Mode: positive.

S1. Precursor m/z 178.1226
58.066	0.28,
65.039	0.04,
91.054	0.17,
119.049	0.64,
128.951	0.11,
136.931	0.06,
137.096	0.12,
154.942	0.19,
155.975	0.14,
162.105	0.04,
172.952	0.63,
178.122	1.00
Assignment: The ion is C11H16NO+. Estimated probability 1.00. Retention time: 4.2 min.
Possible structures for C11H16NO [M]+ (probability): (2-formylphenyl)methyl-trimethylazanium, C[N+](C)(C)Cc1ccccc1C=O: 0.24; trimethyl(phenacyl)azanium, C[N+](C)(C)CC(=O)c1ccccc1: 0.14; (3-formylphenyl)methyl-trimethylazanium, C[N+](C)(C)Cc1cccc(C=O)c1: 0.11; (4-formylphenyl)methyl-trimethylazanium, C[N+](C)(C)Cc1ccc(C=O)cc1: 0.05; none of these: 0.46
Peak assignments: 178.122 precursor; 137.096 C9H13O+ (loss of C2H3N); 119.049 C8H7O+ (loss of C3H9N); 91.054 C7H7+ (loss of C4H9NO); 65.039 C5H5+; 58.066 C3H8N+

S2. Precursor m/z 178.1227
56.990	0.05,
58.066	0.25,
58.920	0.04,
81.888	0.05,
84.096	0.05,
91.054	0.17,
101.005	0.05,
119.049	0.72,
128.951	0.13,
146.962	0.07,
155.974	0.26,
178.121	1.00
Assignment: The ion is C11H16NO+. Estimated probability 1.00. Retention time: 7.7 min.
Possible structures for C11H16NO [M]+ (probability): (2-formylphenyl)methyl-trimethylazanium, C[N+](C)(C)Cc1ccccc1C=O: 0.14; trimethyl(phenacyl)azanium, C[N+](C)(C)CC(=O)c1ccccc1: 0.14; (3-formylphenyl)methyl-trimethylazanium, C[N+](C)(C)Cc1cccc(C=O)c1: 0.11; (4-formylphenyl)methyl-trimethylazanium, C[N+](C)(C)Cc1ccc(C=O)cc1: 0.07; none of these: 0.54
Peak assignments: 178.121 precursor; 119.049 C8H7O+ (loss of C3H9N); 91.054 C7H7+ (loss of C4H9NO); 58.066 C3H8N+

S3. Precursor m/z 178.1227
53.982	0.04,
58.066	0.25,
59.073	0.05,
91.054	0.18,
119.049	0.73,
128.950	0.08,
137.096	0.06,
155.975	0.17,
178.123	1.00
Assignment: The ion is C11H16NO+. Estimated probability 1.00. Retention time: 8.2 min.
Possible structures for C11H16NO [M]+ (probability): (3-formylphenyl)methyl-trimethylazanium, C[N+](C)(C)Cc1cccc(C=O)c1: 0.34; (2-formylphenyl)methyl-trimethylazanium, C[N+](C)(C)Cc1ccccc1C=O: 0.27; trimethyl(phenacyl)azanium, C[N+](C)(C)CC(=O)c1ccccc1: 0.16; (4-formylphenyl)methyl-trimethylazanium, C[N+](C)(C)Cc1ccc(C=O)cc1: 0.04; none of these: 0.19
Peak assignments: 178.123 precursor; 137.096 C9H13O+ (loss of C2H3N); 119.049 C8H7O+ (loss of C3H9N); 91.054 C7H7+ (loss of C4H9NO); 58.066 C3H8N+

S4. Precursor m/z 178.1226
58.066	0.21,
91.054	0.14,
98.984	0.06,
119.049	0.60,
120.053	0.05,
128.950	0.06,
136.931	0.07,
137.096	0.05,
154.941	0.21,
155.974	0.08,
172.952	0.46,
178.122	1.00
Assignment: The ion is C11H16NO+. Estimated probability 1.00. Retention time: 2.7 min.
Possible structures for C11H16NO [M]+ (probability): (2-formylphenyl)methyl-trimethylazanium, C[N+](C)(C)Cc1ccccc1C=O: 0.24; trimethyl(phenacyl)azanium, C[N+](C)(C)CC(=O)c1ccccc1: 0.14; (3-formylphenyl)methyl-trimethylazanium, C[N+](C)(C)Cc1cccc(C=O)c1: 0.11; (4-formylphenyl)methyl-trimethylazanium, C[N+](C)(C)Cc1ccc(C=O)cc1: 0.05; none of these: 0.46
Peak assignments: 178.122 precursor; 137.096 C9H13O+ (loss of C2H3N); 119.049 C8H7O+ (loss of C3H9N); 91.054 C7H7+ (loss of C4H9NO); 58.066 C3H8N+

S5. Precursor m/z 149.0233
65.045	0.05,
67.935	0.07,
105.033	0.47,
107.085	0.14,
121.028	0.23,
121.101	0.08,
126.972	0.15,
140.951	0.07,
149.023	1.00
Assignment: The ion is C8H5O3+. Estimated probability 0.96. Retention time: 7.7 min.
Peak assignments: 149.023 precursor; 121.028 C7H5O2+ (loss of CO); 105.033 C7H5O+ (loss of CO2)

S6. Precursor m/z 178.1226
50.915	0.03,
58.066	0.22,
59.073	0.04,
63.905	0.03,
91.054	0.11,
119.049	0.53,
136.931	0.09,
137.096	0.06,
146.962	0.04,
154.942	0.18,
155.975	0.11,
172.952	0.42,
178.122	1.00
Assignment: The ion is C11H16NO+. Estimated probability 1.00. Retention time: 5.2 min.
Possible structures for C11H16NO [M]+ (probability): (2-formylphenyl)methyl-trimethylazanium, C[N+](C)(C)Cc1ccccc1C=O: 0.24; trimethyl(phenacyl)azanium, C[N+](C)(C)CC(=O)c1ccccc1: 0.14; (3-formylphenyl)methyl-trimethylazanium, C[N+](C)(C)Cc1cccc(C=O)c1: 0.11; (4-formylphenyl)methyl-trimethylazanium, C[N+](C)(C)Cc1ccc(C=O)cc1: 0.05; none of these: 0.46
Peak assignments: 178.122 precursor; 137.096 C9H13O+ (loss of C2H3N); 119.049 C8H7O+ (loss of C3H9N); 91.054 C7H7+ (loss of C4H9NO); 58.066 C3H8N+

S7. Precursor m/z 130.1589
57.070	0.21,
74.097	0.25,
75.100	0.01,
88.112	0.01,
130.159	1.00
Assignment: The ion is C8H20N+. Likely class: Organonitrogen compounds. Estimated probability 1.00. Retention time: 11.7 min.
Peak assignments: 130.159 precursor; 88.112 C5H14N+ (loss of C3H6); 74.097 C4H12N+ (loss of C4H8); 57.070 C4H9+ (loss of C4H11N)

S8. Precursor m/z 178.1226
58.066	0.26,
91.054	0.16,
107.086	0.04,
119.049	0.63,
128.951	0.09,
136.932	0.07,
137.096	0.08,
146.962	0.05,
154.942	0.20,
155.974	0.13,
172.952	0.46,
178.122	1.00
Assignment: The ion is C11H16NO+. Estimated probability 1.00. Retention time: 6.2 min.
Possible structures for C11H16NO [M]+ (probability): (2-formylphenyl)methyl-trimethylazanium, C[N+](C)(C)Cc1ccccc1C=O: 0.24; trimethyl(phenacyl)azanium, C[N+](C)(C)CC(=O)c1ccccc1: 0.14; (3-formylphenyl)methyl-trimethylazanium, C[N+](C)(C)Cc1cccc(C=O)c1: 0.11; (4-formylphenyl)methyl-trimethylazanium, C[N+](C)(C)Cc1ccc(C=O)cc1: 0.05; none of these: 0.46
Peak assignments: 178.122 precursor; 137.096 C9H13O+ (loss of C2H3N); 119.049 C8H7O+ (loss of C3H9N); 107.086 C8H11+ (loss of C3H5NO); 91.054 C7H7+ (loss of C4H9NO); 58.066 C3H8N+

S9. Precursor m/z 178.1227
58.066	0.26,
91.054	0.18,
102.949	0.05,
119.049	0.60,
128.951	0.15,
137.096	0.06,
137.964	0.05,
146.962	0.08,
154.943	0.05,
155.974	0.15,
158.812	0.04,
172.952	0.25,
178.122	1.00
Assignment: The ion is C11H16NO+. Estimated probability 1.00. Retention time: 6.7 min.
Possible structures for C11H16NO [M]+ (probability): (2-formylphenyl)methyl-trimethylazanium, C[N+](C)(C)Cc1ccccc1C=O: 0.24; trimethyl(phenacyl)azanium, C[N+](C)(C)CC(=O)c1ccccc1: 0.14; (3-formylphenyl)methyl-trimethylazanium, C[N+](C)(C)Cc1cccc(C=O)c1: 0.11; (4-formylphenyl)methyl-trimethylazanium, C[N+](C)(C)Cc1ccc(C=O)cc1: 0.05; none of these: 0.46
Peak assignments: 178.122 precursor; 137.096 C9H13O+ (loss of C2H3N); 119.049 C8H7O+ (loss of C3H9N); 91.054 C7H7+ (loss of C4H9NO); 58.066 C3H8N+

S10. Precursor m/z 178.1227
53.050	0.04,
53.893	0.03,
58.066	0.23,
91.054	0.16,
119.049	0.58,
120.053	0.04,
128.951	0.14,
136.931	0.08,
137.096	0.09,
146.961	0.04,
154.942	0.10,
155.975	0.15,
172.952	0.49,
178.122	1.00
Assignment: The ion is C11H16NO+. Estimated probability 1.00. Retention time: 5.7 min.
Possible structures for C11H16NO [M]+ (probability): (2-formylphenyl)methyl-trimethylazanium, C[N+](C)(C)Cc1ccccc1C=O: 0.24; trimethyl(phenacyl)azanium, C[N+](C)(C)CC(=O)c1ccccc1: 0.14; (3-formylphenyl)methyl-trimethylazanium, C[N+](C)(C)Cc1cccc(C=O)c1: 0.11; (4-formylphenyl)methyl-trimethylazanium, C[N+](C)(C)Cc1ccc(C=O)cc1: 0.05; none of these: 0.46
Peak assignments: 178.122 precursor; 137.096 C9H13O+ (loss of C2H3N); 119.049 C8H7O+ (loss of C3H9N); 91.054 C7H7+ (loss of C4H9NO); 58.066 C3H8N+

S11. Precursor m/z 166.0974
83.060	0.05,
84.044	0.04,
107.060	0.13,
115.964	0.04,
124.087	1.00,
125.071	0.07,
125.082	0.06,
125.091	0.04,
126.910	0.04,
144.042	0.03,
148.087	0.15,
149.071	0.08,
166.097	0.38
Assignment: The ion is C8H12N3O+. Likely class: Organonitrogen compounds. Estimated probability 1.00. Retention time: 11.7 min.
Peak assignments: 166.097 precursor; 149.071 C8H9N2O+ (loss of NH3); 148.087 C8H10N3+ (loss of H2O); 125.071 C6H9N2O+ (loss of C2H3N); 124.087 C6H10N3+ (loss of C2H2O); 107.060 C6H7N2+ (loss of C2H5NO); 84.044 C4H6NO+ (loss of C4H6N2); 83.060 C4H7N2+ (loss of C4H5NO)

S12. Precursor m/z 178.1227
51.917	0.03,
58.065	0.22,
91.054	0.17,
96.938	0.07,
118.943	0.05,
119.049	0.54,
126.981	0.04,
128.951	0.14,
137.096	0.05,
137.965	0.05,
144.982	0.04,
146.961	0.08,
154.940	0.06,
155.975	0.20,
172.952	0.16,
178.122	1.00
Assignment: The ion is C11H16NO+. Estimated probability 1.00. Retention time: 7.2 min.
Possible structures for C11H16NO [M]+ (probability): (2-formylphenyl)methyl-trimethylazanium, C[N+](C)(C)Cc1ccccc1C=O: 0.24; trimethyl(phenacyl)azanium, C[N+](C)(C)CC(=O)c1ccccc1: 0.14; (3-formylphenyl)methyl-trimethylazanium, C[N+](C)(C)Cc1cccc(C=O)c1: 0.11; (4-formylphenyl)methyl-trimethylazanium, C[N+](C)(C)Cc1ccc(C=O)cc1: 0.05; none of these: 0.46
Peak assignments: 178.122 precursor; 137.096 C9H13O+ (loss of C2H3N); 119.049 C8H7O+ (loss of C3H9N); 91.054 C7H7+ (loss of C4H9NO); 58.065 C3H8N+

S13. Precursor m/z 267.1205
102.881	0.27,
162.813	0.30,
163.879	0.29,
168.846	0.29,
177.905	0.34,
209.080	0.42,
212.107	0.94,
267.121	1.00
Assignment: Unknown. Retention time: 5.8 min.

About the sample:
Acquired on: Q Exactive
Study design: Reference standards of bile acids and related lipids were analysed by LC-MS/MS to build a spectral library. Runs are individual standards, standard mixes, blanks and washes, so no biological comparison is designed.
Sample: run type: standard; material: bile acid standard mix; method: C18 reverse phase, positive ESI, Q Exactive
Data set: ONR Primary Bile acids
Keywords: GNPS, Metabolomics, Bile acids
Repository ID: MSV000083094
